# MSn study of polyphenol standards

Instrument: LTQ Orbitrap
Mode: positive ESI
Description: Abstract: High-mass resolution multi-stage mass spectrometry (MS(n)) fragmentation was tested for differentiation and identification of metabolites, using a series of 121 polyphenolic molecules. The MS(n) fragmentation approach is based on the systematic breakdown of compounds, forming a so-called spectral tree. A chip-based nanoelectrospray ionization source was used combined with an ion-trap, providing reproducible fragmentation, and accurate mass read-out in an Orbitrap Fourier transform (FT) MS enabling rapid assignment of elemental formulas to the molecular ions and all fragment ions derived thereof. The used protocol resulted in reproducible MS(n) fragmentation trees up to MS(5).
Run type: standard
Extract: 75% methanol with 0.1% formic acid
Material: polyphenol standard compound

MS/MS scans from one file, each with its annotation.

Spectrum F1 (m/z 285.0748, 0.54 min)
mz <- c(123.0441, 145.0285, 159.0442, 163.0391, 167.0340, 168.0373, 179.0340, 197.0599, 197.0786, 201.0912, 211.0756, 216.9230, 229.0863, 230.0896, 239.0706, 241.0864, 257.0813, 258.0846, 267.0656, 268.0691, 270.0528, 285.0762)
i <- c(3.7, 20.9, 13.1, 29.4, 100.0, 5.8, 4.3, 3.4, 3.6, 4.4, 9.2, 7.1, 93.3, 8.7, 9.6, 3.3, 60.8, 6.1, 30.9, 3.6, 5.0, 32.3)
Prunetin, C16H12O5, [M+H]+, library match (level 2). SMILES COc1cc(O)c2c(=O)c(-c3ccc(O)cc3)coc2c1 No standard was run, so an isomer is possible.
Assigned peaks: 285.0762 C16H13O5+ (precursor); 267.0656 C16H11O4+ (H2O lost); 257.0813 C15H13O4+ (CO lost); 241.0864 C15H13O3+ (CO2 lost); 239.0706 C15H11O3+ (CH2O2 lost); 229.0863 C14H13O3+ (C2O2 lost); 211.0756 C14H11O2+ (C2H2O3 lost); 201.0912 C13H13O2+ (C3O3 lost); 197.0599 C13H9O2+ (C3H4O3 lost); 179.0340 C9H7O4+; 167.0340 C8H7O4+; 163.0391 C9H7O3+; 159.0442 C10H7O2+; 145.0285 C9H5O2+

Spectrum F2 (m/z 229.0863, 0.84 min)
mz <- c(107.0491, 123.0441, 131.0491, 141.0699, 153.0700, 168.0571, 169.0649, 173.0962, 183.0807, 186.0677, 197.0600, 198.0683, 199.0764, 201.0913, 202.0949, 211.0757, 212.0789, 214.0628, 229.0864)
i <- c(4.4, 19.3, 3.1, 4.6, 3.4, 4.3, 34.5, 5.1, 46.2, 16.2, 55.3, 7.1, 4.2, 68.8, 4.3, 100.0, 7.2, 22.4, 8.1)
Level 3: related to the [M+H-H2O]+ ion of Kawain, COC1=CC(=O)OC(C=Cc2ccccc2)C1, with +O (+15.9949 Da). Ion formula C14H13O3+. The formula is firmer than the structure.
Assigned peaks: 229.0864 C14H13O3+ (precursor); 211.0757 C14H11O2+ (H2O lost); 201.0913 C13H13O2+ (CO lost); 199.0764 C13H11O2+ (CH2O lost); 197.0600 C13H9O2+ (CH4O lost); 183.0807 C13H11O+ (CH2O2 lost); 173.0962 C12H13O+ (C2O2 lost); 169.0649 C12H9O+ (C2H4O2 lost); 153.0700 C12H9+ (C2H4O3 lost); 141.0699 C11H9+ (C3H4O3 lost); 131.0491 C9H7O+ (C5H6O2 lost)

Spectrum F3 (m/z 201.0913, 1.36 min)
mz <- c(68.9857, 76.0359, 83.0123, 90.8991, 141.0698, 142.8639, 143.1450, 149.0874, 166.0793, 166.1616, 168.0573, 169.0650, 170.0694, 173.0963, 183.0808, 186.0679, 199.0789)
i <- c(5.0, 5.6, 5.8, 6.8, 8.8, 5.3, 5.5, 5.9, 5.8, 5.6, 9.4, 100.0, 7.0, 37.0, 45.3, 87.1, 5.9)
The ion is C13H13O2+.
Assigned peaks: 183.0808 C13H11O+ (H2O lost); 173.0963 C12H13O+ (CO lost); 169.0650 C12H9O+ (CH4O lost); 141.0698 C11H9+ (C2H4O2 lost); 83.0123 C4H3O2+

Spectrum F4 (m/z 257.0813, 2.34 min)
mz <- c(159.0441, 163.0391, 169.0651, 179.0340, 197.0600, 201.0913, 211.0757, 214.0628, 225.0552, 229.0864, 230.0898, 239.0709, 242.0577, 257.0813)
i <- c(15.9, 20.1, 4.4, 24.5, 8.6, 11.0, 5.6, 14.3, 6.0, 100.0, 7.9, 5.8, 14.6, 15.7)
The ion is C15H13O4+.
Assigned peaks: 257.0813 C15H13O4+ (precursor); 239.0709 C15H11O3+ (H2O lost); 229.0864 C14H13O3+ (CO lost); 225.0552 C14H9O3+ (CH4O lost); 211.0757 C14H11O2+ (CH2O2 lost); 201.0913 C13H13O2+ (C2O2 lost); 197.0600 C13H9O2+ (C2H4O2 lost); 179.0340 C9H7O4+ (C6H6 lost); 169.0651 C12H9O+ (C3H4O3 lost); 163.0391 C9H7O3+ (C6H6O lost); 159.0441 C10H7O2+ (C5H6O2 lost)

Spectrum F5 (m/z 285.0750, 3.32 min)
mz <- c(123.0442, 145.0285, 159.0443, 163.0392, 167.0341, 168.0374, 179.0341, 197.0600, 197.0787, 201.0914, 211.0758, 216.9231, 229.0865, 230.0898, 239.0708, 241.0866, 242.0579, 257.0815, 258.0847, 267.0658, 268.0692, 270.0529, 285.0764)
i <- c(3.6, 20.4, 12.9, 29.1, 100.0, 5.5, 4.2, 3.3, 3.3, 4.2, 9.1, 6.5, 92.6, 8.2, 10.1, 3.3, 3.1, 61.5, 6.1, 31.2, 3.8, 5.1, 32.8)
[M+H]+, C16H12O5, COc1cc(O)c2c(=O)c(-c3ccc(O)cc3)coc2c1, Prunetin [level 2]. Class: Phenylpropanoids and polyketides / Isoflavonoids.
Assigned peaks: 285.0764 C16H13O5+ (precursor); 267.0658 C16H11O4+ (H2O lost); 257.0815 C15H13O4+ (CO lost); 241.0866 C15H13O3+ (CO2 lost); 239.0708 C15H11O3+ (CH2O2 lost); 229.0865 C14H13O3+ (C2O2 lost); 211.0758 C14H11O2+ (C2H2O3 lost); 201.0914 C13H13O2+ (C3O3 lost); 197.0600 C13H9O2+ (C3H4O3 lost); 179.0341 C9H7O4+; 167.0341 C8H7O4+; 163.0392 C9H7O3+; 159.0443 C10H7O2+; 145.0285 C9H5O2+

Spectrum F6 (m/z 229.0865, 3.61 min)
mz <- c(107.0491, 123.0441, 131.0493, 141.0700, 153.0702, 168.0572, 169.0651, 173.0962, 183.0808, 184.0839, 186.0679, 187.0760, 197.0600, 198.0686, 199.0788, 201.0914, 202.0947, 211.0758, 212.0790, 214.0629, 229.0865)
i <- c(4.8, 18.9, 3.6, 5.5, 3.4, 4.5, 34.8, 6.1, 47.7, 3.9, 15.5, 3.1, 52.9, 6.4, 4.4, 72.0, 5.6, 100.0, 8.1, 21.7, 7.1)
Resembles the [M+H-H2O]+ spectrum of Kawain (COC1=CC(=O)OC(C=Cc2ccccc2)C1, m/z 213.0910); the precursor differs by +O. Ion formula C14H13O3+. The scaffold is a hypothesis.
Assigned peaks: 229.0865 C14H13O3+ (precursor); 211.0758 C14H11O2+ (H2O lost); 201.0914 C13H13O2+ (CO lost); 197.0600 C13H9O2+ (CH4O lost); 187.0760 C12H11O2+ (C2H2O lost); 183.0808 C13H11O+ (CH2O2 lost); 173.0962 C12H13O+ (C2O2 lost); 169.0651 C12H9O+ (C2H4O2 lost); 153.0702 C12H9+ (C2H4O3 lost); 141.0700 C11H9+ (C3H4O3 lost); 131.0493 C9H7O+ (C5H6O2 lost)

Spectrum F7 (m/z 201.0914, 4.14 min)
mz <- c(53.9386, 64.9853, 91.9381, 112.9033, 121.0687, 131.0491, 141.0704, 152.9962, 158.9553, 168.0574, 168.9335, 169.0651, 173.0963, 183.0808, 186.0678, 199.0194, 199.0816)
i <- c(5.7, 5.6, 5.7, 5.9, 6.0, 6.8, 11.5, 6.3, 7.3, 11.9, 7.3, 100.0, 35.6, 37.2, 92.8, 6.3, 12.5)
Likely formula C13H12O2 ([M+H]+, ion C13H13O2+).
Assigned peaks: 183.0808 C13H11O+ (H2O lost); 173.0963 C12H13O+ (CO lost); 169.0651 C12H9O+ (CH4O lost); 141.0704 C11H9+ (C2H4O2 lost); 131.0491 C9H7O+ (C4H6O lost)

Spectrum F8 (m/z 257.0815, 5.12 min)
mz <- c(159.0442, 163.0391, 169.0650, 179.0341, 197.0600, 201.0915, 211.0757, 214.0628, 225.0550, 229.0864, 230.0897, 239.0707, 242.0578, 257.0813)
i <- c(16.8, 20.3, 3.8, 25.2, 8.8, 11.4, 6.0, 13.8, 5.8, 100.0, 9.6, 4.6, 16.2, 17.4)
The ion is C15H13O4+.
Assigned peaks: 257.0813 C15H13O4+ (precursor); 239.0707 C15H11O3+ (H2O lost); 229.0864 C14H13O3+ (CO lost); 225.0550 C14H9O3+ (CH4O lost); 211.0757 C14H11O2+ (CH2O2 lost); 201.0915 C13H13O2+ (C2O2 lost); 197.0600 C13H9O2+ (C2H4O2 lost); 179.0341 C9H7O4+ (C6H6 lost); 163.0391 C9H7O3+ (C6H6O lost); 159.0442 C10H7O2+ (C5H6O2 lost)

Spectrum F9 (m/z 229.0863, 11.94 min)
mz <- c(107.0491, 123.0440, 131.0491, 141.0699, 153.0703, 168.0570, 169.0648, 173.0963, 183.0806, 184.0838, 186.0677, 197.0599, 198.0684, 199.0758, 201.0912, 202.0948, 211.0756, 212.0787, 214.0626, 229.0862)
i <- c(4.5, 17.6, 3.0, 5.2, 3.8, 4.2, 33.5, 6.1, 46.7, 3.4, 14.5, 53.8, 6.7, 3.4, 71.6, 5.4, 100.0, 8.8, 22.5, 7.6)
Likely formula C14H12O3 ([M+H]+, ion C14H13O3+).
Assigned peaks: 229.0862 C14H13O3+ (precursor); 211.0756 C14H11O2+ (H2O lost); 201.0912 C13H13O2+ (CO lost); 197.0599 C13H9O2+ (CH4O lost); 183.0806 C13H11O+ (CH2O2 lost); 173.0963 C12H13O+ (C2O2 lost); 169.0648 C12H9O+ (C2H4O2 lost); 141.0699 C11H9+ (C3H4O3 lost); 123.0440 C7H7O2+; 107.0491 C7H7O+
